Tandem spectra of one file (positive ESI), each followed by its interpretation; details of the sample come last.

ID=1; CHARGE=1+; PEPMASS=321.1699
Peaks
107.0854 [21] [C8H11+];
109.0648 [19] [C7H9O+];
119.0857 [21] [C9H11+];
121.1010 [19] [C9H13+];
133.1013 [24] [C10H13+];
145.1011 [24] [C11H13+];
157.1012 [22] [C12H13+];
159.0805 [20] [C11H11O+];
159.1169 [26] [C12H15+];
173.0961 [27] [C12H13O+];
173.1323 [23] [C13H17+];
187.1119 [27] [C13H15O+];
191.1066 [24] [C12H15O2+];
197.1324 [20] [C15H17+];
201.0909 [19] [C13H13O2+];
201.1274 [27] [C14H17O+];
215.1075 [24] [C14H15O2+];
215.1429 [22] [C15H19O+];
219.1020 [22] [C13H15O3+];
229.1223 [26] [C15H17O2+ loss of C3H8O3];
243.1380 [43] [C16H19O2+ loss of C2H6O3];
257.1534 [34] [C17H21O2+ loss of CH2O2 + H2O];
261.1483 [43] [C16H21O3+ loss of C2H4O2];
275.1639 [34] [C17H23O3+ loss of CH2O2];
285.1482 [24] [C18H21O3+ loss of 2 H2O];
289.1438 [26] [C17H21O4+ loss of CH4O];
303.1588 [64] [C18H23O4+ loss of H2O];
321.1696 [100] [precursor]
ID: Composition C18H25O5+; not identified further. Estimated probability 1.00. RT 452 s.

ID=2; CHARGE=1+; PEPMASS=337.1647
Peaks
109.0650 [43] [C7H9O+];
119.0855 [42] [C9H11+];
133.1011 [35] [C10H13+];
145.1015 [48] [C11H13+];
157.1011 [40] [C12H13+];
159.1169 [33] [C12H15+];
161.0965 [40] [C11H13O+];
171.1170 [59] [C13H15+];
185.0966 [41] [C13H13O+];
187.1115 [35] [C13H15O+];
189.0912 [42] [C12H13O2+];
199.1118 [54] [C14H15O+];
203.1069 [37] [C13H15O2+];
213.1276 [52] [C15H17O+];
217.1227 [48] [C14H17O2+];
231.1380 [59] [C15H19O2+];
241.1226 [36] [C16H17O2+ loss of C2H8O4];
245.1173 [48] [C15H17O3+ loss of C3H8O3];
245.1539 [38] [C16H21O2+ loss of C2H4O4];
259.1333 [82] [C16H19O3+ loss of C2H6O3];
273.1485 [52] [C17H21O3+ loss of CH2O2 + H2O];
277.1435 [44] [C16H21O4+ loss of C2H4O2];
287.1276 [49] [C17H19O4+ loss of CH6O2];
291.1592 [50] [C17H23O4+ loss of CH2O2];
305.1384 [48] [C17H21O5+ loss of CH4O];
319.1539 [81] [C18H23O5+ loss of H2O];
319.1904 [48];
337.1641 [100] [precursor]
ID: Composition C18H25O6+; not identified further. Estimated probability 1.00. RT 453 s.

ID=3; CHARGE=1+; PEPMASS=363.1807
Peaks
107.0855 [26] [C8H11+];
119.0858 [25] [C9H11+];
133.1010 [25] [C10H13+];
145.1012 [29] [C11H13+];
157.1009 [28] [C12H13+];
171.1168 [28] [C13H15+];
173.0962 [31] [C12H13O+];
175.1117 [25] [C12H15O+];
183.1165 [28] [C14H15+];
197.1324 [26] [C15H17+];
215.1072 [30] [C14H15O2+];
225.1279 [32] [C16H17O+];
239.1438 [27] [C17H19O+];
243.1383 [37] [C16H19O2+];
257.1538 [41] [C17H21O2+];
267.1382 [34] [C18H19O2+ loss of C2H8O4];
271.1329 [28] [C17H19O3+ loss of C3H8O3];
271.1689 [30] [C18H23O2+ loss of C2H4O4];
285.1483 [50] [C18H21O3+ loss of C2H6O3];
299.1642 [40] [C19H23O3+ loss of CH2O2 + H2O];
303.1591 [39] [C18H23O4+ loss of C2H4O2];
313.1432 [30] [C19H21O4+ loss of CH6O2];
317.1749 [41] [C19H25O4+ loss of CH2O2];
327.1591 [32] [C20H23O4+ loss of 2 H2O];
331.1560 [30];
345.1701 [64] [C20H25O5+ loss of H2O];
345.2070 [26];
363.1803 [100] [precursor]
ID: Composition C20H27O6+; not identified further. Estimated probability 1.00. RT 453 s.

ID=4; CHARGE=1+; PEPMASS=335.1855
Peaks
107.0856 [32] [C8H11+];
119.0855 [38] [C9H11+];
135.0805 [32] [C9H11O+];
145.1011 [37] [C11H13+];
157.1014 [30] [C12H13+];
159.1171 [35] [C12H15+];
161.0963 [30] [C11H13O+];
171.1167 [30] [C13H15+];
173.0966 [35] [C12H13O+];
183.1168 [33] [C14H15+];
187.1118 [41] [C13H15O+];
201.1273 [31] [C14H17O+];
211.1121 [32];
215.1070 [43] [C14H15O2+];
229.1234 [41];
243.1379 [49] [C16H19O2+ loss of C3H8O3];
257.1164 [38] [C16H17O3+ loss of C3H10O2];
257.1536 [44] [C17H21O2+ loss of C2H6O3];
271.1689 [49] [C18H23O2+ loss of CH2O2 + H2O];
275.1277 [34] [C16H19O4+ loss of C3H8O];
275.1639 [34] [C17H23O3+ loss of C2H4O2];
285.1477 [30] [C18H21O3+ loss of CH6O2];
289.1795 [40] [C18H25O3+ loss of CH2O2];
299.1638 [32] [C19H23O3+ loss of 2 H2O];
303.1590 [33] [C18H23O4+ loss of CH4O];
317.1385 [34];
317.1747 [74] [C19H25O4+ loss of H2O];
335.1847 [100] [precursor]
ID: Composition C19H27O5+; not identified further. Estimated probability 1.00. RT 454 s.

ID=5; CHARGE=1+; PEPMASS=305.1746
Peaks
109.0649 [15] [C7H9O+];
119.0858 [17] [C9H11+];
145.1012 [21] [C11H13+];
157.1015 [26] [C12H13+];
159.1171 [18] [C12H15+];
171.1169 [21] [C13H15+];
175.1120 [17] [C12H15O+];
185.0964 [20] [C13H13O+];
185.1323 [18] [C14H17+];
187.1118 [14] [C13H15O+];
199.1117 [23] [C14H15O+];
199.1479 [19] [C15H19+];
201.1272 [14] [C14H17O+];
203.1067 [17] [C13H15O2+];
213.0917 [14];
213.1276 [18] [C15H17O+ loss of C3H8O3];
227.1069 [21] [C15H15O2+ loss of C3H10O2];
227.1427 [20] [C16H19O+ loss of C2H6O3];
241.1591 [16] [C17H21O+ loss of CH2O2 + H2O];
245.1169 [20] [C15H17O3+ loss of C3H8O];
245.1542 [30] [C16H21O2+ loss of C2H4O2];
259.1329 [16] [C16H19O3+ loss of C2H6O];
259.1686 [29] [C17H23O2+ loss of CH2O2];
269.1536 [19] [C18H21O2+ loss of 2 H2O];
273.1472 [15];
287.1283 [16];
287.1641 [59] [C18H23O3+ loss of H2O];
305.1743 [100] [precursor]
ID: Composition C18H25O4+; not identified further. Estimated probability 1.00. RT 454 s.

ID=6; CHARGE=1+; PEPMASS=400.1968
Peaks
201.1278 [34] [C14H17O+];
217.1232 [34] [C14H17O2+];
231.1378 [36] [C15H19O2+];
245.1171 [60];
259.1329 [50] [C16H19O3+];
273.1121 [64] [C16H17O4+];
273.1478 [43] [C17H21O3+];
277.1436 [42] [C16H21O4+];
287.1280 [50] [C17H19O4+];
287.1641 [45] [C18H23O3+];
291.1224 [39] [C16H19O5+];
301.1069 [37] [C17H17O5+ loss of C2H13NO3];
305.1381 [100] [C17H21O5+ loss of C2H9NO3];
305.1743 [39] [C18H25O4+ loss of CH5NO4];
315.1584 [54];
319.1169 [34] [C17H19O6+ loss of C2H11NO2];
319.1541 [46] [C18H23O5+ loss of CH7NO3];
319.1900 [35];
323.1489 [46] [C17H23O6+ loss of C2H7NO2];
333.1329 [76] [C18H21O6+ loss of CH9NO2];
333.1697 [51];
337.1643 [53] [C18H25O6+ loss of CH5NO2];
347.1863 [58];
351.1434 [92] [C18H23O7+ loss of CH7NO];
351.1813 [40];
365.1595 [94] [C19H25O7+ loss of H2O + NH3];
365.1969 [56];
383.1674 [47]
ID: C19H30NO8+; most likely C19H26O8 as [M+NH4]+. No structure assigned. Estimated probability 0.96. RT 455 s.

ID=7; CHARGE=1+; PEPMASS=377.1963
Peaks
95.0857 [33] [C7H11+];
107.0856 [39] [C8H11+];
109.0649 [32] [C7H9O+];
113.0594 [29] [C6H9O2+];
119.0854 [29] [C9H11+];
133.1014 [31] [C10H13+];
145.1017 [30] [C11H13+];
157.1012 [35] [C12H13+];
159.1168 [31] [C12H15+];
161.0962 [33] [C11H13O+];
171.1167 [40] [C13H15+];
173.0954 [31] [C12H13O+];
225.1273 [30] [C16H17O+];
239.1069 [28];
239.1433 [34] [C17H19O+];
257.1166 [28] [C16H17O3+];
257.1535 [34] [C17H21O2+];
271.1350 [31];
281.1532 [35] [C19H21O2+ loss of C2H8O4];
285.1483 [41] [C18H21O3+ loss of C3H8O3];
299.1278 [37] [C18H19O4+ loss of C3H10O2];
299.1642 [48] [C19H23O3+ loss of C2H6O3];
313.1800 [40] [C20H25O3+ loss of CH2O2 + H2O];
331.1595 [29];
341.1748 [39] [C21H25O4+ loss of 2 H2O];
359.1481 [35];
359.1862 [60] [C21H27O5+ loss of H2O];
377.1966 [100] [precursor]
ID: Composition C21H29O6+; not identified further. Estimated probability 1.00. RT 455 s.

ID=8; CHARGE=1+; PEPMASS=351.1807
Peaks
107.0856 [45] [C8H11+];
119.0855 [39] [C9H11+];
157.1011 [39] [C12H13+];
159.1170 [41] [C12H15+];
171.1166 [46] [C13H15+];
173.0966 [39] [C12H13O+];
185.1326 [45] [C14H17+];
199.1116 [38] [C14H15O+];
213.1275 [49] [C15H17O+];
217.1228 [41] [C14H17O2+];
227.1435 [38] [C16H19O+];
231.1023 [38] [C14H15O3+];
231.1379 [42] [C15H19O2+];
241.1227 [43] [C16H17O2+];
245.1538 [48] [C16H21O2+];
255.1376 [49] [C17H19O2+ loss of C2H8O4];
259.1321 [39] [C16H19O3+ loss of C3H8O3];
259.1702 [38] [C17H23O2+ loss of C2H4O4];
273.1483 [70] [C17H21O3+ loss of C2H6O3];
277.1071 [69] [C15H17O5+ loss of C4H10O];
287.1640 [67] [C18H23O3+ loss of CH2O2 + H2O];
291.1594 [41] [C17H23O4+ loss of C2H4O2];
301.1432 [49] [C18H21O4+ loss of CH6O2];
305.1747 [41] [C18H25O4+ loss of CH2O2];
315.1584 [53] [C19H23O4+ loss of 2 H2O];
319.1543 [48] [C18H23O5+ loss of CH4O];
333.1696 [84] [C19H25O5+ loss of H2O];
351.1808 [100] [precursor]
ID: Composition C19H27O6+; not identified further. Estimated probability 1.00. RT 456 s.

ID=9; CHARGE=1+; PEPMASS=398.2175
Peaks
109.0651 [27] [C7H9O+];
171.1169 [26] [C13H15+];
173.0962 [25] [C12H13O+];
215.1073 [27] [C14H15O2+];
229.1231 [30];
243.1377 [34];
257.1176 [26];
257.1538 [52] [C17H21O2+];
271.1327 [34] [C17H19O3+];
275.1305 [25];
285.1485 [48] [C18H21O3+];
289.1436 [39] [C17H21O4+];
303.1225 [28] [C17H19O5+ loss of C3H13NO2];
303.1588 [63] [C18H23O4+ loss of C2H9NO3];
313.1434 [30] [C19H21O4+ loss of CH11NO3];
317.1747 [55] [C19H25O4+ loss of CH7NO3];
321.1329 [30] [C17H21O6+ loss of C3H11NO];
321.1701 [49] [C18H25O5+ loss of C2H7NO2];
331.1542 [57] [C19H23O5+ loss of CH9NO2];
335.1484 [27] [C18H23O6+ loss of C2H9NO];
335.1855 [49] [C19H27O5+ loss of CH5NO2];
345.1696 [56] [C20H25O5+ loss of 2 H2O + NH3];
349.1271 [24];
349.1650 [69] [C19H25O6+ loss of CH7NO];
363.1425 [33];
363.1806 [100] [C20H27O6+ loss of H2O + NH3];
381.1490 [28];
381.1931 [75]
ID: C20H32NO7+; most likely C20H28O7 as [M+NH4]+. No structure assigned. Estimated probability 0.95. RT 456 s.

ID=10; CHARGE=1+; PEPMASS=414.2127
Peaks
119.0854 [29] [C9H11+];
227.1078 [30];
231.1376 [29] [C15H19O2+];
241.1232 [40];
245.1177 [32];
255.1385 [30] [C17H19O2+];
259.1328 [40];
269.1177 [34] [C17H17O3+];
273.1485 [38] [C17H21O3+];
287.1276 [46] [C17H19O4+];
291.1590 [29] [C17H23O4+];
301.1431 [66] [C18H21O4+];
301.1786 [36];
305.1379 [32] [C17H21O5+];
315.1217 [31] [C18H19O5+ loss of C2H13NO3];
319.1541 [61] [C18H23O5+ loss of C2H9NO3];
329.1380 [34] [C19H21O5+ loss of CH11NO3];
333.1324 [28] [C18H21O6+ loss of C2H11NO2];
333.1696 [59] [C19H25O5+ loss of CH7NO3];
337.1648 [42] [C18H25O6+ loss of C2H7NO2];
347.1490 [69] [C19H23O6+ loss of CH9NO2];
347.1863 [31];
351.1806 [38] [C19H27O6+ loss of CH5NO2];
361.1632 [37] [C20H25O6+ loss of 2 H2O + NH3];
361.2023 [30];
365.1594 [64] [C19H25O7+ loss of CH7NO];
379.1746 [100] [C20H27O7+ loss of H2O + NH3];
397.1873 [41] [C20H29O8+ loss of NH3]
ID: C20H32NO8+; most likely C20H28O8 as [M+NH4]+. No structure assigned. Estimated probability 0.98. RT 457 s.

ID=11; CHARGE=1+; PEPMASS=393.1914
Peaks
93.0700 [32] [C7H9+];
107.0856 [36] [C8H11+];
109.0649 [39] [C7H9O+];
121.1014 [35] [C9H13+];
135.0803 [32] [C9H11O+];
145.1011 [35] [C11H13+];
157.1014 [40] [C12H13+];
159.1170 [45] [C12H15+];
161.0964 [34] [C11H13O+];
171.1168 [41] [C13H15+];
173.0963 [41] [C12H13O+];
203.1072 [32] [C13H15O2+];
213.1280 [34] [C15H17O+];
227.1430 [34] [C16H19O+];
241.1225 [34] [C16H17O2+];
255.1380 [53] [C17H19O2+];
269.1534 [42] [C18H21O2+];
273.1486 [40] [C17H21O3+];
283.1328 [45] [C18H19O3+];
297.1483 [51] [C19H21O3+ loss of C2H8O4];
301.1435 [39] [C18H21O4+ loss of C3H8O3];
315.1586 [62] [C19H23O4+ loss of C2H6O3];
329.1744 [50] [C20H25O4+ loss of CH2O2 + H2O];
343.1542 [38] [C20H23O5+ loss of CH6O2];
357.1696 [43] [C21H25O5+ loss of 2 H2O];
361.1646 [38] [C20H25O6+ loss of CH4O];
375.1804 [55] [C21H27O6+ loss of H2O];
393.1917 [100] [precursor]
ID: Composition C21H29O7+; not identified further. Estimated probability 1.00. RT 457 s.

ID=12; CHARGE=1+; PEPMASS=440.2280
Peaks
107.0857 [26] [C8H11+];
119.0851 [27] [C9H11+];
133.1012 [24] [C10H13+];
135.0808 [25] [C9H11O+];
145.1011 [29] [C11H13+];
157.1013 [30] [C12H13+];
161.0967 [26] [C11H13O+];
171.1165 [27] [C13H15+];
177.0912 [26] [C11H13O2+];
267.1381 [27];
285.1479 [40];
299.1642 [46] [C19H23O3+];
313.1426 [29] [C19H21O4+];
317.1747 [30] [C19H25O4+];
327.1227 [24] [C19H19O5+];
327.1591 [49] [C20H23O4+];
331.1535 [28] [C19H23O5+];
331.1907 [26] [C20H27O4+];
345.1699 [62] [C20H25O5+ loss of C2H9NO3];
355.1541 [28] [C21H23O5+ loss of CH11NO3];
359.1854 [43] [C21H27O5+ loss of CH7NO3];
363.1809 [45] [C20H27O6+ loss of C2H7NO2];
373.1648 [58] [C21H25O6+ loss of CH9NO2];
377.1985 [37];
387.1792 [45] [C22H27O6+ loss of 2 H2O + NH3];
391.1778 [48];
405.1913 [100] [C22H29O7+ loss of H2O + NH3];
423.2050 [57]
ID: C22H34NO8+; most likely C22H30O8 as [M+NH4]+. No structure assigned. Estimated probability 0.96. RT 457 s.

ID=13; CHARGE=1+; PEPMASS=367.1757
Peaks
93.0701 [51] [C7H9+];
107.0854 [58] [C8H11+];
109.0648 [60] [C7H9O+];
121.1013 [50] [C9H13+];
123.0803 [55] [C8H11O+];
133.1013 [51] [C10H13+];
135.0806 [56] [C9H11O+];
145.1013 [70] [C11H13+];
157.1010 [51] [C12H13+];
173.0962 [64] [C12H13O+];
173.1324 [60] [C13H17+];
187.1118 [54] [C13H15O+];
201.1275 [59] [C14H17O+];
215.1074 [61] [C14H15O2+];
229.1221 [86] [C15H17O2+];
243.1383 [70] [C16H19O2+];
247.1324 [58] [C15H19O3+];
257.1171 [75] [C16H17O3+];
257.1533 [50] [C17H21O2+];
271.1328 [69] [C17H19O3+ loss of C2H8O4];
275.1277 [63] [C16H19O4+ loss of C3H8O3];
289.1436 [100] [C17H21O4+ loss of C2H6O3];
303.1587 [50] [C18H23O4+ loss of CH2O2 + H2O];
317.1382 [59] [C18H21O5+ loss of CH6O2];
335.1501 [56] [C18H23O6+ loss of CH4O];
349.1643 [64] [C19H25O6+ loss of H2O];
350.1679 [50];
367.1743 [74] [precursor]
ID: C19H27O7+; most likely C19H26O7 as [M+H]+. No structure assigned. Estimated probability 0.96. RT 457 s.

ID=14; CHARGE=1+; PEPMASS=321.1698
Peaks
105.0699 [18] [C8H9+];
107.0855 [19] [C8H11+];
109.0649 [22] [C7H9O+];
119.0855 [17] [C9H11+];
121.1012 [19] [C9H13+];
133.1013 [17] [C10H13+];
145.1011 [23] [C11H13+];
157.1014 [17] [C12H13+];
159.1170 [25] [C12H15+];
171.1166 [16] [C13H15+];
173.0960 [19] [C12H13O+];
177.0909 [17] [C11H13O2+];
187.1116 [19] [C13H15O+];
191.1072 [19] [C12H15O2+];
197.1327 [17] [C15H17+];
201.0908 [18] [C13H13O2+];
201.1278 [21] [C14H17O+];
215.1073 [17] [C14H15O2+];
215.1432 [19] [C15H19O+];
229.1222 [24] [C15H17O2+ loss of C3H8O3];
243.1379 [34] [C16H19O2+ loss of C2H6O3];
257.1537 [28] [C17H21O2+ loss of CH2O2 + H2O];
261.1485 [38] [C16H21O3+ loss of C2H4O2];
275.1640 [30] [C17H23O3+ loss of CH2O2];
285.1481 [24] [C18H21O3+ loss of 2 H2O];
289.1434 [19] [C17H21O4+ loss of CH4O];
303.1587 [63] [C18H23O4+ loss of H2O];
321.1689 [100] [precursor]
ID: Composition C18H25O5+; not identified further. Estimated probability 1.00. RT 458 s.

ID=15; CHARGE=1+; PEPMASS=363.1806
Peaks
95.0855 [26] [C7H11+];
107.0855 [25] [C8H11+];
119.0854 [28] [C9H11+];
133.1012 [25] [C10H13+];
145.1013 [26] [C11H13+];
157.1015 [27] [C12H13+];
159.0804 [25] [C11H11O+];
171.1167 [31] [C13H15+];
183.1166 [28] [C14H15+];
187.1118 [27] [C13H15O+];
225.1279 [31] [C16H17O+];
229.1219 [25] [C15H17O2+];
239.1432 [28] [C17H19O+];
243.1383 [27] [C16H19O2+];
257.1534 [30] [C17H21O2+];
267.1381 [26] [C18H19O2+ loss of C2H8O4];
271.1330 [26] [C17H19O3+ loss of C3H8O3];
271.1677 [25];
285.1486 [59] [C18H21O3+ loss of C2H6O3];
299.1640 [42] [C19H23O3+ loss of CH2O2 + H2O];
303.1588 [31] [C18H23O4+ loss of C2H4O2];
313.1429 [30] [C19H21O4+ loss of CH6O2];
317.1747 [30] [C19H25O4+ loss of CH2O2];
327.1593 [30] [C20H23O4+ loss of 2 H2O];
331.1543 [32] [C19H23O5+ loss of CH4O];
331.1912 [35];
345.1697 [50] [C20H25O5+ loss of H2O];
363.1801 [100] [precursor]
ID: Composition C20H27O6+; not identified further. Estimated probability 1.00. RT 459 s.

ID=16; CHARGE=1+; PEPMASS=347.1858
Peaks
93.0699 [24] [C7H9+];
107.0856 [32] [C8H11+];
119.0855 [22] [C9H11+];
133.1013 [24] [C10H13+];
135.0802 [22] [C9H11O+];
145.1014 [26] [C11H13+];
157.1014 [31] [C12H13+];
159.1166 [21] [C12H15+];
171.1170 [28] [C13H15+];
173.0963 [23] [C12H13O+];
183.1171 [22] [C14H15+];
195.1175 [23] [C15H15+];
198.1852 [24];
199.1119 [29] [C14H15O+];
209.1326 [22] [C16H17+];
213.1275 [30] [C15H17O+];
227.1072 [26] [C15H15O2+];
227.1433 [21] [C16H19O+];
241.1227 [29] [C16H17O2+];
255.1378 [27] [C17H19O2+ loss of C3H8O3];
269.1534 [37] [C18H21O2+ loss of C2H6O3];
283.1689 [37] [C19H23O2+ loss of CH2O2 + H2O];
287.1639 [36] [C18H23O3+ loss of C2H4O2];
301.1790 [40] [C19H25O3+ loss of CH2O2];
311.1632 [27] [C20H23O3+ loss of 2 H2O];
315.1594 [24] [C19H23O4+ loss of CH4O];
329.1742 [63] [C20H25O4+ loss of H2O];
347.1854 [100] [precursor]
ID: Composition C20H27O5+; not identified further. Estimated probability 0.99. RT 460 s.

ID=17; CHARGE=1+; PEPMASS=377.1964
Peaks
107.0856 [31] [C8H11+];
109.0651 [31] [C7H9O+];
119.0855 [34] [C9H11+];
135.0807 [32] [C9H11O+];
145.1013 [45] [C11H13+];
171.1171 [35] [C13H15+];
173.0962 [33] [C12H13O+];
183.1169 [33] [C14H15+];
197.1324 [30] [C15H17+];
208.0821 [49];
211.1112 [31] [C15H15O+];
225.1283 [33] [C16H17O+];
229.1223 [41] [C15H17O2+];
239.1433 [38] [C17H19O+];
253.1587 [32] [C18H21O+];
257.1537 [35] [C17H21O2+];
271.1671 [36];
281.1537 [40] [C19H21O2+ loss of C2H8O4];
285.1488 [43] [C18H21O3+ loss of C3H8O3];
299.1640 [59] [C19H23O3+ loss of C2H6O3];
313.1798 [52] [C20H25O3+ loss of CH2O2 + H2O];
317.1750 [37] [C19H25O4+ loss of C2H4O2];
327.1594 [43] [C20H23O4+ loss of CH6O2];
331.1896 [32] [C20H27O4+ loss of CH2O2];
341.1743 [42] [C21H25O4+ loss of 2 H2O];
345.1704 [41] [C20H25O5+ loss of CH4O];
359.1858 [80] [C21H27O5+ loss of H2O];
377.1957 [100] [precursor]
ID: Composition C21H29O6+; not identified further. Estimated probability 1.00. RT 460 s.

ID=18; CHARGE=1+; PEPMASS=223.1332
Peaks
93.0700 [18] [C7H9+];
95.0855 [12] [C7H11+];
105.0699 [14] [C8H9+];
107.0856 [28] [C8H11+];
117.0698 [10] [C9H9+];
119.0856 [20] [C9H11+];
121.0648 [15] [C8H9O+];
121.1012 [31] [C9H13+];
123.0803 [12] [C8H11O+];
125.0961 [20] [C8H13O+ loss of C5H6O2];
131.0856 [14] [C10H11+ loss of C3H8O3];
135.0803 [26] [C9H11O+ loss of C4H8O2];
135.1168 [26] [C10H15+ loss of C3H4O3];
137.0959 [9] [C9H13O+ loss of C4H6O2];
145.1012 [36] [C11H13+ loss of C2H6O3];
149.0600 [16];
149.0962 [31] [C10H13O+ loss of C3H6O2];
159.1171 [19] [C12H15+ loss of CH2O2 + H2O];
163.0755 [30] [C10H11O2+ loss of C3H8O];
163.1118 [71] [C11H15O+ loss of C2H4O2];
165.0910 [12] [C10H13O2+ loss of C3H6O];
173.0966 [10] [C12H13O+ loss of CH6O2];
177.1274 [25] [C12H17O+ loss of CH2O2];
181.1223 [10];
191.0703 [12];
191.1068 [35] [C12H15O2+ loss of CH4O];
205.1223 [35] [C13H17O2+ loss of H2O];
223.1326 [100] [precursor]
ID: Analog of Eremofortin B (CC(C)=C1CC2(C)C(=CC1=O)C1OC1C(O)C2C); mass difference -26.0157, -C2H2. Formula C13H18O3, [M+H]+. The link is tentative. RT 461 s.

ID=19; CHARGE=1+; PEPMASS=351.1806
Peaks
107.0857 [31] [C8H11+];
119.0857 [33] [C9H11+];
133.1012 [32] [C10H13+];
145.1012 [32] [C11H13+];
157.1014 [45] [C12H13+];
159.1170 [38] [C12H15+];
171.1169 [38] [C13H15+];
173.0963 [32] [C12H13O+];
185.1323 [34] [C14H17+];
189.1277 [32] [C13H17O+];
199.1126 [31] [C14H15O+];
213.1278 [33] [C15H17O+];
227.1428 [39] [C16H19O+];
231.1377 [46] [C15H19O2+];
241.1232 [32] [C16H17O2+];
245.1169 [32] [C15H17O3+];
245.1539 [36] [C16H21O2+];
255.1381 [40] [C17H19O2+ loss of C2H8O4];
259.1326 [46] [C16H19O3+ loss of C3H8O3];
273.1485 [57] [C17H21O3+ loss of C2H6O3];
287.1638 [46] [C18H23O3+ loss of CH2O2 + H2O];
291.1593 [32] [C17H23O4+ loss of C2H4O2];
301.1434 [43] [C18H21O4+ loss of CH6O2];
305.1748 [38] [C18H25O4+ loss of CH2O2];
315.1587 [37] [C19H23O4+ loss of 2 H2O];
319.1543 [45] [C18H23O5+ loss of CH4O];
333.1693 [72] [C19H25O5+ loss of H2O];
351.1800 [100] [precursor]
ID: C19H27O6+; most likely C19H26O6 as [M+H]+. No structure assigned. Estimated probability 0.89. RT 462 s.

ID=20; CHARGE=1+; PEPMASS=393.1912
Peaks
93.0698 [30] [C7H9+];
105.0700 [29] [C8H9+];
109.0647 [32] [C7H9O+];
119.0856 [34] [C9H11+];
123.0805 [31] [C8H11O+];
133.1009 [31] [C10H13+];
157.1017 [28] [C12H13+];
159.1172 [34] [C12H15+];
199.1118 [32] [C14H15O+];
203.1061 [29] [C13H15O2+];
227.1424 [30] [C16H19O+];
229.1228 [28] [C15H17O2+];
241.1228 [37] [C16H17O2+];
255.1380 [40] [C17H19O2+];
269.1537 [39] [C18H21O2+];
283.1334 [36] [C18H19O3+];
283.1692 [33] [C19H23O2+];
287.1639 [29] [C18H23O3+];
297.1484 [43] [C19H21O3+ loss of C2H8O4];
301.1424 [27] [C18H21O4+ loss of C3H8O3];
315.1587 [50] [C19H23O4+ loss of C2H6O3];
329.1753 [36] [C20H25O4+ loss of CH2O2 + H2O];
333.1703 [37] [C19H25O5+ loss of C2H4O2];
343.1542 [41] [C20H23O5+ loss of CH6O2];
357.1694 [29] [C21H25O5+ loss of 2 H2O];
361.1670 [30];
375.1802 [64] [C21H27O6+ loss of H2O];
393.1897 [100] [precursor]
ID: C21H29O7+; most likely C21H28O7 as [M+H]+. No structure assigned. Estimated probability 0.75. RT 463 s.

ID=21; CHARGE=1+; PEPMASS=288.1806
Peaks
84.0446 [37] [C4H6NO+];
102.0550 [18] [C4H8NO2+];
109.1013 [2];
113.0597 [2];
116.0706 [5] [C5H10NO2+];
127.1118 [5] [C8H15O+];
144.0656 [100] [C6H10NO3+];
162.0762 [42] [C6H12NO4+];
169.1222 [3];
239.1283 [2];
256.1546 [2]
ID: C14H26NO5+; most likely C14H25NO5 as [M+H]+. No structure assigned. Class: Carboxylic acids and derivatives. Estimated probability 0.99. RT 463 s.
Possible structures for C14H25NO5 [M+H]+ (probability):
  CCCCCCCC(=O)NC(CCC(=O)O)C(=O)OC (in silico): 11%
  aminoadipic-acid-C8:0, CCCCCCCC(=O)NC(CCCC(=O)O)C(=O)O (in silico): 4%
  5-methoxy-2-(octanoylamino)-5-oxopentanoic acid, CCCCCCCC(=O)NC(CCC(=O)OC)C(=O)O: 3%
  something else: 82%

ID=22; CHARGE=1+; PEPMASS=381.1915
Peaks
107.0859 [53] [C8H11+];
109.0650 [58] [C7H9O+];
119.0855 [57] [C9H11+];
123.0805 [49] [C8H11O+];
133.1012 [57] [C10H13+];
145.1012 [53] [C11H13+];
157.1009 [50] [C12H13+];
159.0808 [50] [C11H11O+];
159.1172 [54] [C12H15+];
161.0963 [57] [C11H13O+];
173.0962 [61] [C12H13O+];
183.1169 [52] [C14H15+];
187.1119 [49] [C13H15O+];
215.1071 [52] [C14H15O2+];
225.1283 [52];
229.1231 [52] [C15H17O2+];
243.1382 [82] [C16H19O2+];
257.1534 [68] [C17H21O2+];
271.1328 [80] [C17H19O3+];
285.1485 [90] [C18H21O3+ loss of C2H8O4];
289.1434 [66] [C17H21O4+ loss of C3H8O3];
303.1589 [100] [C18H23O4+ loss of C2H6O3];
317.1743 [53] [C19H25O4+ loss of CH2O2 + H2O];
331.1538 [74] [C19H23O5+ loss of CH6O2];
346.1729 [62];
349.1649 [52] [C19H25O6+ loss of CH4O];
363.1803 [69] [C20H27O6+ loss of H2O];
381.1926 [63] [precursor]
ID: Composition C20H29O7+; not identified further. Estimated probability 1.00. RT 464 s.

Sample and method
Source given for the study: environmental samples
Acquired on: Q Exactive
Sample: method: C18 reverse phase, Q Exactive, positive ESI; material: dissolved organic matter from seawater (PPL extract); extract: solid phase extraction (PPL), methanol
Dataset: Lab ETNP 2017 and 2018
Keywords: DOM, marine metabolomes
